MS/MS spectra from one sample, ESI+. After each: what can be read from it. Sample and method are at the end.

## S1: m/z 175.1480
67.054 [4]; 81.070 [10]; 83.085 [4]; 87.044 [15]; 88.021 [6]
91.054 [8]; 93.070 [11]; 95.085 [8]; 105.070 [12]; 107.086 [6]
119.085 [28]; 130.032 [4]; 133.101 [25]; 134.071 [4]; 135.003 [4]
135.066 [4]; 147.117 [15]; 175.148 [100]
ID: The ion is C13H19+. May be an in-source fragment. Eluted at 8.5 min.

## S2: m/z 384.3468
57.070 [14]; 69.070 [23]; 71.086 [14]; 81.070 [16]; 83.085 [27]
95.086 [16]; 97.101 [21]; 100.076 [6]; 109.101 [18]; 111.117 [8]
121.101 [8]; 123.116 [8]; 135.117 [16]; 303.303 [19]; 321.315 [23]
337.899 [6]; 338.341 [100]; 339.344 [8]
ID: Ion C23H46NO3+, likely [M+H]+ of C23H45NO3; structure open. Eluted at 8.5 min.

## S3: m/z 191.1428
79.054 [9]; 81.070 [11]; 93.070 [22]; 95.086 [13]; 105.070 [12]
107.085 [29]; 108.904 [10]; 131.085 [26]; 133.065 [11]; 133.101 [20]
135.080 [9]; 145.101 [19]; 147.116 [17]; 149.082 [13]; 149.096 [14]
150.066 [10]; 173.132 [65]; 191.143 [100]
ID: The ion is C13H19O+. Eluted at 8.5 min.

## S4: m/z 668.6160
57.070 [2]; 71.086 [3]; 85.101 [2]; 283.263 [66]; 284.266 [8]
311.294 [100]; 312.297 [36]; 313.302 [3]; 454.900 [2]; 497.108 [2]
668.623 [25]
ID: Best ion formula, uncertain: C41H82NO5+. Eluted at 8.6 min.

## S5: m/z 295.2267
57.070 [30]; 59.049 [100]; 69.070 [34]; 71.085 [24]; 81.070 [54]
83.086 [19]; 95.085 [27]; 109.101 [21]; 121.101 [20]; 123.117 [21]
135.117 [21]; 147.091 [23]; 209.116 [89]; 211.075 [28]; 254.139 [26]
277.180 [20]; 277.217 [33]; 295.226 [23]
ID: The ion is C18H31O3+. Eluted at 8.7 min.

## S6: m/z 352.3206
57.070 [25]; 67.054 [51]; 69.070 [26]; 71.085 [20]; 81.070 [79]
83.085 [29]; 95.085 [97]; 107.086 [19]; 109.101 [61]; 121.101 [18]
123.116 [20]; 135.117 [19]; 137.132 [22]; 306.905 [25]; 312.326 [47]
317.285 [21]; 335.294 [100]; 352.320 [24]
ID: The ion is C22H42NO2+. Eluted at 8.9 min.

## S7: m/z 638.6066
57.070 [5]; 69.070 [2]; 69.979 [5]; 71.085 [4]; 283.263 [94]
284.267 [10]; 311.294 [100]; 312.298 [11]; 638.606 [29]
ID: The ion is C40H80NO4+. Eluted at 9.1 min.

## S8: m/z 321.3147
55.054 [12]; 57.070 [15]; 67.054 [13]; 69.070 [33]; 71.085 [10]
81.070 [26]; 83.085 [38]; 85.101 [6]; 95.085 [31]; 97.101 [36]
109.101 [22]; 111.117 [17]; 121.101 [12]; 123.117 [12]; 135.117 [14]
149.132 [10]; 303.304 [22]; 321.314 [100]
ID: The ion is C22H41O+. Class: Fatty Acyls. Eluted at 9.2 min.

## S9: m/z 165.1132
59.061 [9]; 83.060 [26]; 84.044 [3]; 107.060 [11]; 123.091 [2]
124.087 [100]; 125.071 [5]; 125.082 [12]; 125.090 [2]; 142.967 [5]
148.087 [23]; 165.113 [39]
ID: The ion is C8H13N4+. Eluted at 9.2 min.

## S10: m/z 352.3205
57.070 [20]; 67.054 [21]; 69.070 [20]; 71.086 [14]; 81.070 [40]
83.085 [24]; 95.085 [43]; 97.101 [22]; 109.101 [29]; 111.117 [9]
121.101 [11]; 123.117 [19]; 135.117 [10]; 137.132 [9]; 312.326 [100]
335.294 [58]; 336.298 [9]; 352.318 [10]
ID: The ion is C22H42NO2+. Eluted at 9.5 min.

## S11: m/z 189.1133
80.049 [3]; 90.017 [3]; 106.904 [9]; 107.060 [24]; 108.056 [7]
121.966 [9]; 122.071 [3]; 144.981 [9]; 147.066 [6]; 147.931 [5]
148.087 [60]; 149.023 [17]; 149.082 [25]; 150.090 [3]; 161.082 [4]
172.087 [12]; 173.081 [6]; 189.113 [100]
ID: The ion is C10H13N4+. Eluted at 9.7 min.

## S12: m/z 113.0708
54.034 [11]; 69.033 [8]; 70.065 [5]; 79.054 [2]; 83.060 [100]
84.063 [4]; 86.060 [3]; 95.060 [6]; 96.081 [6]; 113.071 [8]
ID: The ion is C5H9N2O+. Eluted at 9.7 min.

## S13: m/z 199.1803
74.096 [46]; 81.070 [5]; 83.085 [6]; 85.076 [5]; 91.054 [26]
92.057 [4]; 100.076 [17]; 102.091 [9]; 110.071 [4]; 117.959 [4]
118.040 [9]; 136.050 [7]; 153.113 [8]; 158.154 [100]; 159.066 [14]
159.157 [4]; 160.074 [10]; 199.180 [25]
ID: The ion is C11H23N2O+. Eluted at 9.8 min.

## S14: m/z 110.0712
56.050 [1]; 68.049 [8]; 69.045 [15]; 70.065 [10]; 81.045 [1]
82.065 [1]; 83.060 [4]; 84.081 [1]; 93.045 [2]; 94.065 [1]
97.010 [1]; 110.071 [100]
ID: The ion is C5H8N3+. Eluted at 9.9 min.

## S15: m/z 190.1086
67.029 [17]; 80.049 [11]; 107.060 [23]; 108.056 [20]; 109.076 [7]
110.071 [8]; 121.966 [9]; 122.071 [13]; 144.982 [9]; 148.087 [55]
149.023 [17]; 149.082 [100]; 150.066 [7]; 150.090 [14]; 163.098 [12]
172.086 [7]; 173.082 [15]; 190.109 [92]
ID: The ion is C9H12N5+. Eluted at 9.9 min.

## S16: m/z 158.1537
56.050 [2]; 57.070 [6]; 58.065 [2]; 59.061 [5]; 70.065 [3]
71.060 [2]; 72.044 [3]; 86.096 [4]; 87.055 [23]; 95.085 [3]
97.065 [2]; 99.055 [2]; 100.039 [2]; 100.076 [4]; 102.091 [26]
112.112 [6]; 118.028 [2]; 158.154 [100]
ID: Ion C9H20NO+, likely [M+H]+ of C9H19NO; structure open. Eluted at 9.9 min.

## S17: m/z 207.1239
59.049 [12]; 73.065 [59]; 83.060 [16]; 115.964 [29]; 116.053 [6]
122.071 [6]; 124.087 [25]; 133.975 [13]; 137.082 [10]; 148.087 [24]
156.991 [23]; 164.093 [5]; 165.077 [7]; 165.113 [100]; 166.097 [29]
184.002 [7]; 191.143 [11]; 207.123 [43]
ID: Best ion formula, uncertain: C10H15N4O+. Eluted at 10.0 min.

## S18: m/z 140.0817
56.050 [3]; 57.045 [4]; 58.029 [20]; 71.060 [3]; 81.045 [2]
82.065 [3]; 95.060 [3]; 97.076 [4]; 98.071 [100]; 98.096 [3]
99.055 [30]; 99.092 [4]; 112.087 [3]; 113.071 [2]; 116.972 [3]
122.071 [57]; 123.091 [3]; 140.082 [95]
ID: The ion is C6H10N3O+. Eluted at 10.0 min.

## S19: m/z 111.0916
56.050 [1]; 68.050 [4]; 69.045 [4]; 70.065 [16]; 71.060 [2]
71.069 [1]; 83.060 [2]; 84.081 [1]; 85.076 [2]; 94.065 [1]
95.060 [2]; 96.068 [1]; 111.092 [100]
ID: The ion is C6H11N2+. Eluted at 10.1 min.

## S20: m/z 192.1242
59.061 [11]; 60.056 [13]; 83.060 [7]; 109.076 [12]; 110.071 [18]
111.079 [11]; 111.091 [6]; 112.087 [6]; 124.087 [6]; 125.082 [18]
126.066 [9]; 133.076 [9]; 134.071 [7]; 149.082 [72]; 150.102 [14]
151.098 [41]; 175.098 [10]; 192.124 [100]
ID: The ion is C9H14N5+. Eluted at 10.1 min.

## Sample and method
Mass spectrometer: Q Exactive
Method: C18 positive ESI Q Exactive Plus
Run type: standard
Study: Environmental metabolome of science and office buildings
Tags: built environment
Repository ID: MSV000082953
